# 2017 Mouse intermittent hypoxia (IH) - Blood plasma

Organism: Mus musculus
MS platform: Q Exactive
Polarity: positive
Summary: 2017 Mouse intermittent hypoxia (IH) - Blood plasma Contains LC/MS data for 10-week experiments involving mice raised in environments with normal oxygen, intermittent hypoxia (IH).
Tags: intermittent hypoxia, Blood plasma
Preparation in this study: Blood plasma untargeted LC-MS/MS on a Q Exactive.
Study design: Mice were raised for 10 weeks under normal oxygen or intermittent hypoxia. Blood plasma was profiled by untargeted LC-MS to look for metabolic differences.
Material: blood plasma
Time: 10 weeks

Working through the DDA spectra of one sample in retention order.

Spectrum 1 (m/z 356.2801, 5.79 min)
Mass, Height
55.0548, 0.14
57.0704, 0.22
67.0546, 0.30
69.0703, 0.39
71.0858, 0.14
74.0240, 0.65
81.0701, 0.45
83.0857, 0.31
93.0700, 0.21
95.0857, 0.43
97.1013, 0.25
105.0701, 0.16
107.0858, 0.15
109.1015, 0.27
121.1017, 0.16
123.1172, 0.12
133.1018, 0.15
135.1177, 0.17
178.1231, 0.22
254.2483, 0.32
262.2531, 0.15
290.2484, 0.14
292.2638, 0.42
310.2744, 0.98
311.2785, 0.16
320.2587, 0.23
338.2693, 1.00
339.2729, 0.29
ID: Likely formula C20H37NO4 ([M+H]+, ion C20H38NO4+).
Annotated peaks: 55.0548 C4H7+; 57.0704 C4H9+; 67.0546 C5H7+; 69.0703 C5H9+; 71.0858 C5H11+; 74.0240 C2H4NO2+; 81.0701 C6H9+; 83.0857 C6H11+; 93.0700 C7H9+; 95.0857 C7H11+; 97.1013 C7H13+; 105.0701 C8H9+; 107.0858 C8H11+; 109.1015 C8H13+; 121.1017 C9H13+; 123.1172 C9H15+; 133.1018 C10H13+; 135.1177 C10H15+; 178.1231 C11H16NO+; 254.2483 C16H32NO+; 262.2531 C18H32N+ loss of C2H6O4; 290.2484 C19H32NO+ loss of CH6O3; 292.2638 C19H34NO+ loss of CH2O2 + H2O; 310.2744 C19H36NO2+ loss of CH2O2; 320.2587 C20H34NO2+ loss of 2 H2O; 338.2693 C20H36NO3+ loss of H2O

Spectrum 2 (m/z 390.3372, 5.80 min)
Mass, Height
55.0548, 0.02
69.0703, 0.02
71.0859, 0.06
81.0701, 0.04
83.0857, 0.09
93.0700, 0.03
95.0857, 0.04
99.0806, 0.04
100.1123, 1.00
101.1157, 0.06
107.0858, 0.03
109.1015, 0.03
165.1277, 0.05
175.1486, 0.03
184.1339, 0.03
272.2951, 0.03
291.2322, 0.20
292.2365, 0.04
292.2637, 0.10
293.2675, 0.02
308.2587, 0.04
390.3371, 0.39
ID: The ion is C25H44NO2+.
Annotated peaks: 71.0859 C5H11+; 83.0857 C6H11+; 99.0806 C6H11O+; 100.1123 C6H14N+; 165.1277 C11H17O+; 291.2322 C19H31O2+ loss of C6H13N; 292.2637 C19H34NO+ loss of C6H10O; 390.3371 C25H44NO2+ (precursor)

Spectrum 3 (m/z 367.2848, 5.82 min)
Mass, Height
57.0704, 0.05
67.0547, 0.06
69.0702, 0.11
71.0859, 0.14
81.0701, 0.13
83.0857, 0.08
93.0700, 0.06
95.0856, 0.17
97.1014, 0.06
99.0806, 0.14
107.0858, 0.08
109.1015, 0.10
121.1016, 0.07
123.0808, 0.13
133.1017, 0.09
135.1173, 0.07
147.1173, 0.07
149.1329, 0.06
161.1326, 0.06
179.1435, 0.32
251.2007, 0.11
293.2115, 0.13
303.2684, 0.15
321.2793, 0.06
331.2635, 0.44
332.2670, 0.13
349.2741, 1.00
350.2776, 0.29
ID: Likely formula C22H38O4 ([M+H]+, ion C22H39O4+).
Annotated peaks: 57.0704 C4H9+; 67.0547 C5H7+; 69.0702 C5H9+; 71.0859 C5H11+; 81.0701 C6H9+; 83.0857 C6H11+; 93.0700 C7H9+; 95.0856 C7H11+; 97.1014 C7H13+; 99.0806 C6H11O+; 107.0858 C8H11+; 109.1015 C8H13+; 121.1016 C9H13+; 123.0808 C8H11O+; 133.1017 C10H13+; 135.1173 C10H15+; 147.1173 C11H15+; 149.1329 C11H17+; 161.1326 C12H17+; 179.1435 C12H19O+; 251.2007 C16H27O2+; 293.2115 C18H29O3+ loss of C4H10O; 303.2684 C21H35O+ loss of CH2O2 + H2O; 321.2793 C21H37O2+ loss of CH2O2; 331.2635 C22H35O2+ loss of 2 H2O; 349.2741 C22H37O3+ loss of H2O

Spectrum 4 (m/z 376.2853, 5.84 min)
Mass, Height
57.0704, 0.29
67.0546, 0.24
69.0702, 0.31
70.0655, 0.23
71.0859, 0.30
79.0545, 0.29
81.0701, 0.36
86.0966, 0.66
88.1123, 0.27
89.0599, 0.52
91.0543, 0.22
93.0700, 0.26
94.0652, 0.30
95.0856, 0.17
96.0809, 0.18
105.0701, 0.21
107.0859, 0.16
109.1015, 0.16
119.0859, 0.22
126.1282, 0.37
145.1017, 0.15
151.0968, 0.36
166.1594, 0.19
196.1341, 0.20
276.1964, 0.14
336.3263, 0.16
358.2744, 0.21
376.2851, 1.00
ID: The ion is C23H38NO3+.
Annotated peaks: 57.0704 C4H9+; 67.0546 C5H7+; 69.0702 C5H9+; 70.0655 C4H8N+; 71.0859 C5H11+; 79.0545 C6H7+; 81.0701 C6H9+; 86.0966 C5H12N+; 88.1123 C5H14N+; 91.0543 C7H7+; 93.0700 C7H9+; 94.0652 C6H8N+; 95.0856 C7H11+; 96.0809 C6H10N+; 105.0701 C8H9+; 107.0859 C8H11+; 109.1015 C8H13+; 119.0859 C9H11+; 126.1282 C8H16N+; 145.1017 C11H13+; 166.1594 C11H20N+; 196.1341 C11H18NO2+; 276.1964 C17H26NO2+; 358.2744 C23H36NO2+ loss of H2O; 376.2851 C23H38NO3+ (precursor)

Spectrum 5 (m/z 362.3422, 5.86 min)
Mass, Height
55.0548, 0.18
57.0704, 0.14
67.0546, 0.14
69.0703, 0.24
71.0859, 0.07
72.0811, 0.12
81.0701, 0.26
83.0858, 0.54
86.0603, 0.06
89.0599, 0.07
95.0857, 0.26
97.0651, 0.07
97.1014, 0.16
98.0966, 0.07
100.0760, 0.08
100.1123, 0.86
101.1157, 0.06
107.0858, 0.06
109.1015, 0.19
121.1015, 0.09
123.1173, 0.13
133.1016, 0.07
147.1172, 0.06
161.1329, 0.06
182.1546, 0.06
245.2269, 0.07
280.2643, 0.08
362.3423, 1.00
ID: Likely formula C24H43NO ([M+H]+, ion C24H44NO+).
Annotated peaks: 55.0548 C4H7+; 57.0704 C4H9+; 67.0546 C5H7+; 69.0703 C5H9+; 71.0859 C5H11+; 72.0811 C4H10N+; 81.0701 C6H9+; 83.0858 C6H11+; 86.0603 C4H8NO+; 95.0857 C7H11+; 97.0651 C6H9O+; 97.1014 C7H13+; 98.0966 C6H12N+; 100.0760 C5H10NO+; 100.1123 C6H14N+; 107.0858 C8H11+; 109.1015 C8H13+; 121.1015 C9H13+; 123.1173 C9H15+; 133.1016 C10H13+; 147.1172 C11H15+; 161.1329 C12H17+; 182.1546 C11H20NO+; 245.2269 C18H29+; 280.2643 C18H34NO+ loss of C6H10; 362.3423 C24H44NO+ (precursor)

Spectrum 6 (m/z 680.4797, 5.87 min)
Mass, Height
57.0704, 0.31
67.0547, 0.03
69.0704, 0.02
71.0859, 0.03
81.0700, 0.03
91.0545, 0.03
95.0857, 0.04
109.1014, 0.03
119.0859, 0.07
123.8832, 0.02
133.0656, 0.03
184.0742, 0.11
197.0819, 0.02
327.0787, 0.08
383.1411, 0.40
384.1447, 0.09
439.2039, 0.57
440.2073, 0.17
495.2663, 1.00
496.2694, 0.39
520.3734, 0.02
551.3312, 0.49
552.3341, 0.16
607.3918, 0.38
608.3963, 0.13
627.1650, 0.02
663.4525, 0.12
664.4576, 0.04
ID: [M+NH4]+ of C42H63O4P: Tris(2,4-di-tert-butylphenyl)phosphate, CC(C)(C)c1ccc(OP(=O)(Oc2ccc(C(C)(C)C)cc2C(C)(C)C)Oc2ccc(C(C)(C)C)cc2C(C)(C)C)c(C(C)(C)C)c1, or an isomer much like it.
Annotated peaks: 57.0704 C4H9+; 95.0857 C7H11+; 119.0859 C9H11+; 184.0742 C5H15NO4P+; 327.0787 C18H16O4P+; 383.1411 C22H24O4P+; 439.2039 C26H32O4P+; 495.2663 C30H40O4P+; 551.3312 C34H48O4P+; 607.3918 C38H56O4P+ loss of C4H11N
Chance of each structure for C42H63O4P [M+NH4]+: 42% Tris(2,4-di-tert-butylphenyl)phosphate, CC(C)(C)c1ccc(OP(=O)(Oc2ccc(C(C)(C)C)cc2C(C)(C)C)Oc2ccc(C(C)(C)C)cc2C(C)(C)C)c(C(C)(C)C)c1; 58% something else

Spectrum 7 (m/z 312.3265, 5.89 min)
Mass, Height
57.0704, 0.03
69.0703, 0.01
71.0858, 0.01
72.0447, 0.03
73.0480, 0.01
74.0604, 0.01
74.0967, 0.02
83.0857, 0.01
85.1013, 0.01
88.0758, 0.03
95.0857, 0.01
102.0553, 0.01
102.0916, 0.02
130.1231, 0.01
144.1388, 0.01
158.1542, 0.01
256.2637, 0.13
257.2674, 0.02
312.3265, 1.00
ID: The ion is C20H42NO+. Class: Fatty Acyls.
Annotated peaks: 57.0704 C4H9+; 69.0703 C5H9+; 71.0858 C5H11+; 72.0447 C3H6NO+; 74.0604 C3H8NO+; 74.0967 C4H12N+; 83.0857 C6H11+; 85.1013 C6H13+; 88.0758 C4H10NO+; 95.0857 C7H11+; 102.0916 C5H12NO+; 130.1231 C7H16NO+; 144.1388 C8H18NO+; 158.1542 C9H20NO+; 256.2637 C16H34NO+ loss of C4H8; 312.3265 C20H42NO+ (precursor)

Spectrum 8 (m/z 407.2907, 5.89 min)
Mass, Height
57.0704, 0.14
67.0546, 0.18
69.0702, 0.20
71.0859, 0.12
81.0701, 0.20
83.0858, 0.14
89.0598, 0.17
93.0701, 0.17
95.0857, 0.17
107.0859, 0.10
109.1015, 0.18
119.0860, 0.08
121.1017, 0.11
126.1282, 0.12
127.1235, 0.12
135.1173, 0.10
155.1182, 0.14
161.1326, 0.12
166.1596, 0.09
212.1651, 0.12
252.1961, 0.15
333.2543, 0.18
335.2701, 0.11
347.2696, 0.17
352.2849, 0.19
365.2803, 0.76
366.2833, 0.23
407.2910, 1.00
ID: The ion is C23H39N2O4+. This ion alone may not settle the call.
Annotated peaks: 57.0704 C4H9+; 67.0546 C5H7+; 69.0702 C5H9+; 71.0859 C5H11+; 81.0701 C6H9+; 83.0858 C6H11+; 93.0701 C7H9+; 95.0857 C7H11+; 107.0859 C8H11+; 109.1015 C8H13+; 119.0860 C9H11+; 121.1017 C9H13+; 126.1282 C8H16N+; 127.1235 C7H15N2+; 135.1173 C10H15+; 155.1182 C8H15N2O+; 161.1326 C12H17+; 166.1596 C11H20N+; 212.1651 C12H22NO2+; 252.1961 C15H26NO2+; 333.2543 C20H33N2O2+ loss of C3H6O2; 335.2701 C20H35N2O2+ loss of C3H4O2; 347.2696 C21H35N2O2+ loss of C2H4O2; 352.2849 C21H38NO3+ loss of C2HNO; 365.2803 C21H37N2O3+ loss of C2H2O; 407.2910 C23H39N2O4+ (precursor)

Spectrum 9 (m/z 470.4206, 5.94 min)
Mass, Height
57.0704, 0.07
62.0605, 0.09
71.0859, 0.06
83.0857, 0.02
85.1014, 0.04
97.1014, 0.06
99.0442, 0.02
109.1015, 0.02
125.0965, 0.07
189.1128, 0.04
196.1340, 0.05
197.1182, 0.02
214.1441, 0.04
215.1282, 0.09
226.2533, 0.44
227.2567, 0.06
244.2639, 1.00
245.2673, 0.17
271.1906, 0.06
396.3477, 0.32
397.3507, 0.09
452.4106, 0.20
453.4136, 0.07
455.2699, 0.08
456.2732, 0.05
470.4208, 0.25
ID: Likely formula C28H55NO4 ([M+H]+, ion C28H56NO4+).
Annotated peaks: 57.0704 C4H9+; 62.0605 C2H8NO+; 71.0859 C5H11+; 85.1014 C6H13+; 97.1014 C7H13+; 125.0965 C8H13O+; 189.1128 C9H17O4+; 196.1340 C11H18NO2+; 214.1441 C11H20NO3+; 215.1282 C11H19O4+; 226.2533 C15H32N+; 244.2639 C15H34NO+; 271.1906 C15H27O4+; 396.3477 C24H46NO3+ loss of C4H10O; 452.4106 C28H54NO3+ loss of H2O; 470.4208 C28H56NO4+ (precursor)

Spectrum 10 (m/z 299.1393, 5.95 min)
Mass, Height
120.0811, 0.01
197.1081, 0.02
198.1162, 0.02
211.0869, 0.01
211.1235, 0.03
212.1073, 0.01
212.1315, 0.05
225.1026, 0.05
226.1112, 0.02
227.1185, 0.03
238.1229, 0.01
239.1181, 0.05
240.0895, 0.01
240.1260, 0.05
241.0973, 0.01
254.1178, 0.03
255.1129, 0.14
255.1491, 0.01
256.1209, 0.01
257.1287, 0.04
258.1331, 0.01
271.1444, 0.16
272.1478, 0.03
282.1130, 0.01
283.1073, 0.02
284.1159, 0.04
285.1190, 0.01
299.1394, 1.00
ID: Best ion formula, uncertain: C17H19N2O3+.
Annotated peaks: 120.0811 C8H10N+; 197.1081 C13H13N2+; 198.1162 C13H14N2+•; 211.0869 C13H11N2O+ loss of C4H8O2; 211.1235 C14H15N2+ loss of C3H4O3; 212.1073 C14H14NO+ loss of C3H5NO2; 212.1315 C14H16N2+•; 225.1026 C14H13N2O+ loss of C3H6O2; 226.1112 C14H14N2O+•; 227.1185 C14H15N2O+ loss of C3H4O2; 238.1229 C16H16NO+ loss of CH3NO2; 239.1181 C15H15N2O+ loss of C2H4O2; 240.1260 C15H16N2O+•; 241.0973 C14H13N2O2+ loss of C3H6O; 254.1178 C16H16NO2+ loss of CH3NO; 255.1129 C15H15N2O2+ loss of C2H4O; 255.1491 C16H19N2O+ loss of CO2; 257.1287 C15H17N2O2+ loss of C2H2O; 271.1444 C16H19N2O2+ loss of CO; 282.1130 C17H16NO3+ loss of NH3; 283.1073 C16H15N2O3+ loss of CH4; 284.1159 C16H16N2O3+•; 299.1394 C17H19N2O3+ (precursor)

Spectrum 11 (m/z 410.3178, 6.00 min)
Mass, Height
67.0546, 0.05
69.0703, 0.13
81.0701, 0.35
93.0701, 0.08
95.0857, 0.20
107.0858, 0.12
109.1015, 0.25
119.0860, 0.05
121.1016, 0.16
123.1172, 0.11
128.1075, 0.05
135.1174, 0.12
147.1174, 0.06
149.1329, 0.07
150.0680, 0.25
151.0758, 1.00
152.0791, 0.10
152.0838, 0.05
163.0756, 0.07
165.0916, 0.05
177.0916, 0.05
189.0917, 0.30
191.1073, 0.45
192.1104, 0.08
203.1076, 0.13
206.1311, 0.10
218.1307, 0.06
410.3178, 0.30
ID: The ion is best explained as C28H42O2+.
Annotated peaks: 67.0546 C5H7+; 69.0703 C5H9+; 81.0701 C6H9+; 93.0701 C7H9+; 95.0857 C7H11+; 107.0858 C8H11+; 109.1015 C8H13+; 119.0860 C9H11+; 121.1016 C9H13+; 123.1172 C9H15+; 135.1174 C10H15+; 147.1174 C11H15+; 149.1329 C11H17+; 150.0680 C9H10O2+•; 151.0758 C9H11O2+; 163.0756 C10H11O2+; 165.0916 C10H13O2+; 177.0916 C11H13O2+; 189.0917 C12H13O2+; 191.1073 C12H15O2+; 203.1076 C13H15O2+; 206.1311 C13H18O2+•; 410.3178 C28H42O2+ (precursor)

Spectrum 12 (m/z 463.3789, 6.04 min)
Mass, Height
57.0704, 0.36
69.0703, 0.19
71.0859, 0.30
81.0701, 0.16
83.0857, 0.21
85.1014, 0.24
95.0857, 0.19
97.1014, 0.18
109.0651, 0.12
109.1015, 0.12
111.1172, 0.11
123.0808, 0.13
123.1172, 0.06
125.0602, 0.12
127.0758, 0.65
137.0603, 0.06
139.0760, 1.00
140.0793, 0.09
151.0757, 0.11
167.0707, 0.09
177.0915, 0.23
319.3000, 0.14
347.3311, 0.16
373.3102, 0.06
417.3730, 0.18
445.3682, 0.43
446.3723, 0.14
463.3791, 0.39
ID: The ion is C29H51O4+.
Annotated peaks: 57.0704 C4H9+; 69.0703 C5H9+; 71.0859 C5H11+; 81.0701 C6H9+; 83.0857 C6H11+; 85.1014 C6H13+; 95.0857 C7H11+; 97.1014 C7H13+; 109.0651 C7H9O+; 109.1015 C8H13+; 111.1172 C8H15+; 123.0808 C8H11O+; 123.1172 C9H15+; 125.0602 C7H9O2+; 127.0758 C7H11O2+; 137.0603 C8H9O2+; 139.0760 C8H11O2+; 151.0757 C9H11O2+; 167.0707 C9H11O3+; 177.0915 C11H13O2+; 319.3000 C22H39O+; 347.3311 C24H43O+; 373.3102 C25H41O2+ loss of C4H10O2; 417.3730 C28H49O2+ loss of CH2O2; 445.3682 C29H49O3+ loss of H2O; 463.3791 C29H51O4+ (precursor)

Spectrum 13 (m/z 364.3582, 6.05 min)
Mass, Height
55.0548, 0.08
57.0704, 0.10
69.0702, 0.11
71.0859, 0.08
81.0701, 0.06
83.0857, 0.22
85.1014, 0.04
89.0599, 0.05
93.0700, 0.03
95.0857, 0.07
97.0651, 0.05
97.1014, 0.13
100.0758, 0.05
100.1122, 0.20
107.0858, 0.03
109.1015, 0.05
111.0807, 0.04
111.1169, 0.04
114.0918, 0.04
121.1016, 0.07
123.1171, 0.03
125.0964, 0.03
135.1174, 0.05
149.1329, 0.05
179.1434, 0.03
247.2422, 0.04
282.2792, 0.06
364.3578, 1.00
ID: Likely formula C24H45NO ([M+H]+, ion C24H46NO+).
Annotated peaks: 55.0548 C4H7+; 57.0704 C4H9+; 69.0702 C5H9+; 71.0859 C5H11+; 81.0701 C6H9+; 83.0857 C6H11+; 85.1014 C6H13+; 93.0700 C7H9+; 95.0857 C7H11+; 97.0651 C6H9O+; 97.1014 C7H13+; 100.0758 C5H10NO+; 100.1122 C6H14N+; 107.0858 C8H11+; 109.1015 C8H13+; 111.0807 C7H11O+; 111.1169 C8H15+; 114.0918 C6H12NO+; 121.1016 C9H13+; 123.1171 C9H15+; 125.0964 C8H13O+; 135.1174 C10H15+; 149.1329 C11H17+; 179.1434 C12H19O+; 247.2422 C18H31+; 282.2792 C18H36NO+ loss of C6H10; 364.3578 C24H46NO+ (precursor)

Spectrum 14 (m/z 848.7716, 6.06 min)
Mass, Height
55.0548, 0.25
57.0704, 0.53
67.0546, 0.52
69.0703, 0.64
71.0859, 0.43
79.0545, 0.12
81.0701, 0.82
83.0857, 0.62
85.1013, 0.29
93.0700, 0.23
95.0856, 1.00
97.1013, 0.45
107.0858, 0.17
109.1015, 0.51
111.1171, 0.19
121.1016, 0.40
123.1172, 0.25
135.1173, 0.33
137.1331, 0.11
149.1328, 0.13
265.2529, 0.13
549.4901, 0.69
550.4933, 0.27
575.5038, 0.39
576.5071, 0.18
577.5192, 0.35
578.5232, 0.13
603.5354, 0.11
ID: [M+NH4]+ of TG 50:2, C53H98O6 (rule-based lipid annotation).
Annotated peaks: 55.0548 C4H7+; 57.0704 C4H9+; 67.0546 C5H7+; 69.0703 C5H9+; 71.0859 C5H11+; 79.0545 C6H7+; 81.0701 C6H9+; 83.0857 C6H11+; 85.1013 C6H13+; 93.0700 C7H9+; 95.0856 C7H11+; 97.1013 C7H13+; 107.0858 C8H11+; 109.1015 C8H13+; 111.1171 C8H15+; 121.1016 C9H13+; 123.1172 C9H15+; 135.1173 C10H15+; 137.1331 C10H17+; 149.1328 C11H17+; 265.2529 C18H33O+; 549.4901 C35H65O4+; 575.5038 C37H67O4+; 577.5192 C37H69O4+; 603.5354 C39H71O4+

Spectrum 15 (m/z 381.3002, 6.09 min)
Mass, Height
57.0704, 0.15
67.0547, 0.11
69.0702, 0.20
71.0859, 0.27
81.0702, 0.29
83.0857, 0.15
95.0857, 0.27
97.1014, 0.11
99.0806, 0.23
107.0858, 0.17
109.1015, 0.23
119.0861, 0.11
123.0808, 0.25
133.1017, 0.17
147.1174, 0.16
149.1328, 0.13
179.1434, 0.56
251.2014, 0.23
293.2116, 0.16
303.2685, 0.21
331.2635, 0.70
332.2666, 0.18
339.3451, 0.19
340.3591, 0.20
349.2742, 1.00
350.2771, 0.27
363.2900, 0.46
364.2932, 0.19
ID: The ion is C23H41O4+.
Annotated peaks: 57.0704 C4H9+; 67.0547 C5H7+; 69.0702 C5H9+; 71.0859 C5H11+; 81.0702 C6H9+; 83.0857 C6H11+; 95.0857 C7H11+; 97.1014 C7H13+; 99.0806 C6H11O+; 107.0858 C8H11+; 109.1015 C8H13+; 119.0861 C9H11+; 123.0808 C8H11O+; 133.1017 C10H13+; 147.1174 C11H15+; 149.1328 C11H17+; 179.1434 C12H19O+; 251.2014 C16H27O2+; 293.2116 C18H29O3+ loss of C5H12O; 303.2685 C21H35O+ loss of C2H6O3; 331.2635 C22H35O2+ loss of CH6O2; 349.2742 C22H37O3+ loss of CH4O; 363.2900 C23H39O3+ loss of H2O

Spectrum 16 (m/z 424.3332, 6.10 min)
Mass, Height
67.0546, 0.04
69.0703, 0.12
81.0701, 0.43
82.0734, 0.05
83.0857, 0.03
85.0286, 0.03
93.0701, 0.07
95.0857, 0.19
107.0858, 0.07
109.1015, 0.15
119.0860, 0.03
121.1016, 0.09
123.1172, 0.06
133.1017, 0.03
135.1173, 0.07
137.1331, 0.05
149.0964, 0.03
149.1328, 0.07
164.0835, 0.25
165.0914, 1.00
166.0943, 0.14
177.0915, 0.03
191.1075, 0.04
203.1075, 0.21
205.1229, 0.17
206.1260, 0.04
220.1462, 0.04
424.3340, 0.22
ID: Formula only (level 4): ion C29H44O2+; adduct uncertain.
Annotated peaks: 69.0703 C5H9+; 81.0701 C6H9+; 93.0701 C7H9+; 95.0857 C7H11+; 107.0858 C8H11+; 109.1015 C8H13+; 121.1016 C9H13+; 123.1172 C9H15+; 135.1173 C10H15+; 137.1331 C10H17+; 149.1328 C11H17+; 164.0835 C10H12O2+•; 165.0914 C10H13O2+; 203.1075 C13H15O2+; 205.1229 C13H17O2+; 424.3340 C29H44O2+ (precursor)

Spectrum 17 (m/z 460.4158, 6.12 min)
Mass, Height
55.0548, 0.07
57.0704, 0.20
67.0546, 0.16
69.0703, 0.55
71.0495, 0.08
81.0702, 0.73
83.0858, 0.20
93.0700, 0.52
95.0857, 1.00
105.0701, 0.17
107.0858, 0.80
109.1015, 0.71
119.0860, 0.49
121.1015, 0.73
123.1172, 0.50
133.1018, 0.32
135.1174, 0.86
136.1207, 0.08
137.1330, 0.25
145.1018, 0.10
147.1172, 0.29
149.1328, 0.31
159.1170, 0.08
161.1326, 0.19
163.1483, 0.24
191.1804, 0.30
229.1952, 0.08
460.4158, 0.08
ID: Likely formula C30H50O2 ([M+NH4]+, ion C30H54NO2+). Class: Prenol lipids.
Annotated peaks: 55.0548 C4H7+; 57.0704 C4H9+; 67.0546 C5H7+; 69.0703 C5H9+; 71.0495 C4H7O+; 81.0702 C6H9+; 83.0858 C6H11+; 93.0700 C7H9+; 95.0857 C7H11+; 105.0701 C8H9+; 107.0858 C8H11+; 109.1015 C8H13+; 119.0860 C9H11+; 121.1015 C9H13+; 123.1172 C9H15+; 133.1018 C10H13+; 135.1174 C10H15+; 137.1330 C10H17+; 145.1018 C11H13+; 147.1172 C11H15+; 149.1328 C11H17+; 159.1170 C12H15+; 161.1326 C12H17+; 163.1483 C12H19+; 191.1804 C14H23+; 229.1952 C17H25+; 460.4158 C30H54NO2+ (precursor)
Chance of each structure for C30H50O2 [M+NH4]+: 20% diepoxysqualene, CC(=CCCC=C(C)CCC=C(C)CCC1OC1(C)C)CCC=C(C)CCC1OC1(C)C; 3% CC(=CCCC=C(C)CCC1OC1(C)C)CCC=C(C)CCC=C(C)CCC1OC1(C)C; 77% something else

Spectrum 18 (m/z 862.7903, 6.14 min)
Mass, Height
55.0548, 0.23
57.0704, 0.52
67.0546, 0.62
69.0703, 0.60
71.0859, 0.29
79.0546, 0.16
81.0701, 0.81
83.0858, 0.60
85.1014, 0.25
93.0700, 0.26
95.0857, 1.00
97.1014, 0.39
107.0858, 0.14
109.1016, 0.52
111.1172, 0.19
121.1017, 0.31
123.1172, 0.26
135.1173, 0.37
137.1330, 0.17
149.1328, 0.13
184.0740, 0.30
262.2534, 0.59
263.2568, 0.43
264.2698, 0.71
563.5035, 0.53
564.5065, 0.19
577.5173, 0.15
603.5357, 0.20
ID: The ion is C54H104NO6+.
Annotated peaks: 55.0548 C4H7+; 57.0704 C4H9+; 67.0546 C5H7+; 69.0703 C5H9+; 71.0859 C5H11+; 79.0546 C6H7+; 81.0701 C6H9+; 83.0858 C6H11+; 85.1014 C6H13+; 93.0700 C7H9+; 95.0857 C7H11+; 97.1014 C7H13+; 107.0858 C8H11+; 109.1016 C8H13+; 111.1172 C8H15+; 121.1017 C9H13+; 123.1172 C9H15+; 135.1173 C10H15+; 137.1330 C10H17+; 149.1328 C11H17+; 184.0740 C9H12O4+•; 262.2534 C18H32N+; 264.2698 C18H34N+; 563.5035 C36H67O4+; 603.5357 C39H71O4+

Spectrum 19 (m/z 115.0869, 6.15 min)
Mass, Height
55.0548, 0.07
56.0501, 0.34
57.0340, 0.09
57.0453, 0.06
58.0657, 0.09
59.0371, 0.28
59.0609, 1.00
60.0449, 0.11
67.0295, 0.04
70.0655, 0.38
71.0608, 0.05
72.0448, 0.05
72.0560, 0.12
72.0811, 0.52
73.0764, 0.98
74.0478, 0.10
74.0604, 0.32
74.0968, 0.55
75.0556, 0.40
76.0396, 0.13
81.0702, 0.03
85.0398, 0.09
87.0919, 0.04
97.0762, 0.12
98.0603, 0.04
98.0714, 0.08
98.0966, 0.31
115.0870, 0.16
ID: The ion is C5H11N2O+.
Annotated peaks: 55.0548 C4H7+ loss of CH4N2O; 56.0501 C3H6N+ loss of C2H5NO; 57.0340 C3H5O+ loss of C2H6N2; 57.0453 C2H5N2+ loss of C3H6O; 58.0657 C3H8N+ loss of C2H3NO; 59.0609 C2H7N2+ loss of C3H4O; 60.0449 C2H6NO+ loss of C3H5N; 70.0655 C4H8N+ loss of CH3NO; 71.0608 C3H7N2+ loss of C2H4O; 72.0448 C3H6NO+ loss of C2H5N; 72.0811 C4H10N+ loss of HNCO; 73.0764 C3H9N2+ loss of C2H2O; 74.0604 C3H8NO+ loss of C2H3N; 75.0556 C2H7N2O+ loss of C3H4; 85.0398 C3H5N2O+ loss of C2H6; 97.0762 C5H9N2+ loss of H2O; 115.0870 C5H11N2O+ (precursor)

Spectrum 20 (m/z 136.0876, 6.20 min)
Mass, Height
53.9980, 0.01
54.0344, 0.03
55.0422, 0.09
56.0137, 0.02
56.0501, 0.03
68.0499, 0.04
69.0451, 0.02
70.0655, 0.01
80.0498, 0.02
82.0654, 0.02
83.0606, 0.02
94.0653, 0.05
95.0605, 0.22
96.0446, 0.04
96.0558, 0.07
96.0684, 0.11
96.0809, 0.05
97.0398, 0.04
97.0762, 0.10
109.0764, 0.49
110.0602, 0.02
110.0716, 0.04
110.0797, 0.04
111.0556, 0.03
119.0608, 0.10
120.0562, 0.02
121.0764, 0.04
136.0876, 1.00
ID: The ion is C7H10N3+.
Annotated peaks: 54.0344 C3H4N+ loss of C4H6N2; 56.0501 C3H6N+ loss of C4H4N2; 68.0499 C4H6N+ loss of C3H4N2; 94.0653 C6H8N+ loss of CH2N2; 95.0605 C5H7N2+ loss of C2H3N; 96.0558 C4H6N3+ loss of C3H4; 96.0809 C6H10N+ loss of CN2; 97.0762 C5H9N2+ loss of C2HN; 109.0764 C6H9N2+ loss of HCN; 110.0716 C5H8N3+ loss of C2H2; 119.0608 C7H7N2+ loss of NH3; 136.0876 C7H10N3+ (precursor)

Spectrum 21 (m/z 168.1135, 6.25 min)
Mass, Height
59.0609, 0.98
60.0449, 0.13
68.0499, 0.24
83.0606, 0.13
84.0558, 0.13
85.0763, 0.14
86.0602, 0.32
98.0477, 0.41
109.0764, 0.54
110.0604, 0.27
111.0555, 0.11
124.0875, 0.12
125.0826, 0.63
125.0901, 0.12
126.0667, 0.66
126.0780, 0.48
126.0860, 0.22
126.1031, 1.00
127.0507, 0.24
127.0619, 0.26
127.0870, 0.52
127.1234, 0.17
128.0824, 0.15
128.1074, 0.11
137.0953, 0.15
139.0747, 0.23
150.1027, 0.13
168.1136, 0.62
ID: The ion is C8H14N3O+.
Annotated peaks: 59.0609 C2H7N2+; 60.0449 C2H6NO+; 68.0499 C4H6N+; 83.0606 C4H7N2+ loss of C4H7NO; 84.0558 C3H6N3+ loss of C5H8O; 85.0763 C4H9N2+ loss of C4H5NO; 86.0602 C4H8NO+ loss of C4H6N2; 109.0764 C6H9N2+ loss of C2H5NO; 110.0604 C6H8NO+ loss of C2H6N2; 111.0555 C5H7N2O+ loss of C3H7N; 124.0875 C6H10N3+ loss of C2H4O; 126.0667 C5H8N3O+ loss of C3H6; 126.1031 C6H12N3+ loss of C2H2O; 127.0870 C6H11N2O+ loss of C2H3N; 128.0824 C5H10N3O+ loss of C3H4; 128.1074 C7H14NO+ loss of CN2; 137.0953 C7H11N3+•; 139.0747 C6H9N3O+•; 150.1027 C8H12N3+ loss of H2O; 168.1136 C8H14N3O+ (precursor)

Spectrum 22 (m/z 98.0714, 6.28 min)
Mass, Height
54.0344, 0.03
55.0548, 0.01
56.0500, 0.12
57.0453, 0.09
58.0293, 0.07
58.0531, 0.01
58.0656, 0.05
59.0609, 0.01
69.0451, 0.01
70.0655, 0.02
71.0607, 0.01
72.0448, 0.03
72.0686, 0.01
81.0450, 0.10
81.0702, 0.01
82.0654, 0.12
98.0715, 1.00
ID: The ion is C4H8N3+.
Annotated peaks: 54.0344 C3H4N+ loss of CH4N2; 56.0500 C3H6N+ loss of CH2N2; 57.0453 C2H5N2+ loss of C2H3N; 58.0656 C3H8N+ loss of CN2; 59.0609 C2H7N2+ loss of C2HN; 69.0451 C3H5N2+ loss of CH3N; 71.0607 C3H7N2+ loss of HCN; 81.0450 C4H5N2+ loss of NH3; 98.0715 C4H8N3+ (precursor)
